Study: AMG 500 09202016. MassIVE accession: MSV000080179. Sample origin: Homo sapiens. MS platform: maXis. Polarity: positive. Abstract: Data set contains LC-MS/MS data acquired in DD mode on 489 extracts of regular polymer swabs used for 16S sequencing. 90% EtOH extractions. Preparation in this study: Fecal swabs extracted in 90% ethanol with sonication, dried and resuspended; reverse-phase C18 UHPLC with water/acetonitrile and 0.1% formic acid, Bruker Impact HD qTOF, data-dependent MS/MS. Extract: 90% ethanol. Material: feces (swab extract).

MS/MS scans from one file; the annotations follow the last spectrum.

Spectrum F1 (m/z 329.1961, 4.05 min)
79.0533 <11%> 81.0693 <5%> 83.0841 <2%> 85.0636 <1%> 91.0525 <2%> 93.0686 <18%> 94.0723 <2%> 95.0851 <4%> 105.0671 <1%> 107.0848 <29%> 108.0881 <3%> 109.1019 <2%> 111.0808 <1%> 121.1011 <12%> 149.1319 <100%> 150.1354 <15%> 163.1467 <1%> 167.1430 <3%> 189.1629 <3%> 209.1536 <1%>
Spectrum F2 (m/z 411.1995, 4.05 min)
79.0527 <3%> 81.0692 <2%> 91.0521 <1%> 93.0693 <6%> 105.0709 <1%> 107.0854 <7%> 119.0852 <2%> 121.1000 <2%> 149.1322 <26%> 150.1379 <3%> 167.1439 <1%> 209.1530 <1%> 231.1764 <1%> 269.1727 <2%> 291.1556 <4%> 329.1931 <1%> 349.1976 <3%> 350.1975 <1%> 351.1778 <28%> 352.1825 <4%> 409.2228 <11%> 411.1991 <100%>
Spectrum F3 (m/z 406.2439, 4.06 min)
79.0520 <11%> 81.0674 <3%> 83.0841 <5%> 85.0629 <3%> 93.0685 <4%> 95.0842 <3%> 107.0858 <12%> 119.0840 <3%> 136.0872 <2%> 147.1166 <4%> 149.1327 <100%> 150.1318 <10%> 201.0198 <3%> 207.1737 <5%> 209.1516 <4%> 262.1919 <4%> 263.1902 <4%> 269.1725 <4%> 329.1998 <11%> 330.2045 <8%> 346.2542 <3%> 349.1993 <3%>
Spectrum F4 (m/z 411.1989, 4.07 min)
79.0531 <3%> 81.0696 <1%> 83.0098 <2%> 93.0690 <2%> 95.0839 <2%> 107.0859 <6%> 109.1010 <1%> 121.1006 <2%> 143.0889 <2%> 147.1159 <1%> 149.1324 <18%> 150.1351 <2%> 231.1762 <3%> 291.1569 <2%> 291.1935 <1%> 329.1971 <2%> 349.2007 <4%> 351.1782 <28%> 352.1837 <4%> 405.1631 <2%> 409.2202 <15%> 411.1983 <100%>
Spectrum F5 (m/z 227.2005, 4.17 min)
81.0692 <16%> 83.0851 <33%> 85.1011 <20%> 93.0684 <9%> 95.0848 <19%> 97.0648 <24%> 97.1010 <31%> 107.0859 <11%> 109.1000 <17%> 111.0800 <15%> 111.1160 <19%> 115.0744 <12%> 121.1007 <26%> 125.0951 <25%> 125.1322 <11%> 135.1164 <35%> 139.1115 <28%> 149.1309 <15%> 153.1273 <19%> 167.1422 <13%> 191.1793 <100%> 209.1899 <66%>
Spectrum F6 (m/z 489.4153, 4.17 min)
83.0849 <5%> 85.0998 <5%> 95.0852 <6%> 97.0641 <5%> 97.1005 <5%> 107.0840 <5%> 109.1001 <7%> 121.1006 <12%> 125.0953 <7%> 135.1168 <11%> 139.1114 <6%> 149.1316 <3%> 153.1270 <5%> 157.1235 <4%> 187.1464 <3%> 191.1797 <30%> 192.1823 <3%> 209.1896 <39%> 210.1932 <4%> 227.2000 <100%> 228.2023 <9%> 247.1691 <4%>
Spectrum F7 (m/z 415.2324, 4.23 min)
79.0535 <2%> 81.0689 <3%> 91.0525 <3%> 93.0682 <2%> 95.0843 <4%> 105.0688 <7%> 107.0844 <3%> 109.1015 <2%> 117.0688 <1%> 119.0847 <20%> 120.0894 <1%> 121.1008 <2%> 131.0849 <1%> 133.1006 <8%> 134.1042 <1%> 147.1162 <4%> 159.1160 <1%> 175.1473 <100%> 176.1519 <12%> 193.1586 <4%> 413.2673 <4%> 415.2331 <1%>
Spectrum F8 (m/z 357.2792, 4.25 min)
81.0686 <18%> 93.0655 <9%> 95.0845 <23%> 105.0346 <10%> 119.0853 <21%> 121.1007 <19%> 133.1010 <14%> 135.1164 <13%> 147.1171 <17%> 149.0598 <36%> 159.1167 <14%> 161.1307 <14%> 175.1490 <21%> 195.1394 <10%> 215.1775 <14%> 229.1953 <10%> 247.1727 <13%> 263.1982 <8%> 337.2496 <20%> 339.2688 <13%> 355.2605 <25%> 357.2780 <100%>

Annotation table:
F1 (329.1961): Likely formula C17H28O6 ([M+H]+, ion C17H29O6+). Class: Carboxylic acids and derivatives.
Assigned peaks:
79.0533 = C6H7+
81.0693 = C6H9+
93.0686 = C7H9+
107.0848 = C8H11+
121.1011 = C9H13+
149.1319 = C11H17+
F2 (411.1995): Likely formula C19H32O8 ([M+Na]+, ion C19H32NaO8+). Class: Carboxylic acids and derivatives.
Assigned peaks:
81.0692 = C6H9+
93.0693 = C7H9+
107.0854 = C8H11+
119.0852 = C9H11+
121.1000 = C9H13+
149.1322 = C11H17+
269.1727 = C15H25O4+
291.1556 = C15H24NaO4+
349.1976 = C18H30NaO5+ loss of CH2O3
351.1778 = C19H27O6+ loss of H5NaO2
411.1991 = C19H32NaO8+ precursor
F3 (406.2439): Likely formula C19H32O8 ([M+NH4]+, ion C19H36NO8+). Class: Carboxylic acids and derivatives. This ion alone may not settle the call.
Assigned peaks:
93.0685 = C7H9+
107.0858 = C8H11+
149.1327 = C11H17+
207.1737 = C14H23O+
F4 (411.1989): Likely formula C19H32O8 ([M+Na]+, ion C19H32NaO8+). Class: Carboxylic acids and derivatives.
Assigned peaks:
79.0531 = C6H7+
81.0696 = C6H9+
83.0098 = C2H4NaO2+
93.0690 = C7H9+
107.0859 = C8H11+
109.1010 = C8H13+
121.1006 = C9H13+
147.1159 = C11H15+
149.1324 = C11H17+
291.1569 = C17H23O4+
291.1935 = C18H27O3+
351.1782 = C19H27O6+ loss of H5NaO2
411.1983 = C19H32NaO8+ precursor
F5 (227.2005): Ion formula C14H27O2+; adduct and structure open. Possibly an in-source product of F6.
Assigned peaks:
81.0692 = C6H9+
83.0851 = C6H11+
85.1011 = C6H13+
95.0848 = C7H11+
97.0648 = C6H9O+
97.1010 = C7H13+
107.0859 = C8H11+
109.1000 = C8H13+
111.0800 = C7H11O+
111.1160 = C8H15+
115.0744 = C6H11O2+
121.1007 = C9H13+
125.0951 = C8H13O+
125.1322 = C9H17+
139.1115 = C9H15O+ loss of C5H12O
149.1309 = C11H17+ loss of C3H10O2
153.1273 = C10H17O+ loss of C4H10O
167.1422 = C11H19O+ loss of C3H8O
191.1793 = C14H23+ loss of 2 H2O
209.1899 = C14H25O+ loss of H2O
F6 (489.4153): Ion formula C28H57O6+; adduct and structure open. Class: Fatty Acyls.
Assigned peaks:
83.0849 = C6H11+
85.0998 = C6H13+
95.0852 = C7H11+
97.0641 = C6H9O+
97.1005 = C7H13+
109.1001 = C8H13+
121.1006 = C9H13+
125.0953 = C8H13O+
135.1168 = C10H15+
139.1114 = C9H15O+
153.1270 = C10H17O+
209.1896 = C14H25O+
227.2000 = C14H27O2+
F7 (415.2324): Likely formula C21H34O8 ([M+H]+, ion C21H35O8+).
Possible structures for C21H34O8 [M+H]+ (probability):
CC(=O)OC(C)C=CC1=C(C)CC(OC2OC(CO)C(O)C(O)C2O)CC1(C)C (in silico) 11%
none of these 89%
Assigned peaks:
105.0688 = C8H9+
119.0847 = C9H11+
133.1006 = C10H13+
147.1162 = C11H15+
175.1473 = C13H19+
415.2331 = C21H35O8+ precursor
F8 (357.2792): Ion formula C24H37O2+; adduct and structure open.
Assigned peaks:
81.0686 = C6H9+
95.0845 = C7H11+
119.0853 = C9H11+
121.1007 = C9H13+
133.1010 = C10H13+
135.1164 = C10H15+
147.1171 = C11H15+
149.0598 = C9H9O2+
159.1167 = C12H15+
161.1307 = C12H17+
215.1775 = C16H23+
263.1982 = C17H27O2+ loss of C7H10
357.2780 = C24H37O2+ precursor
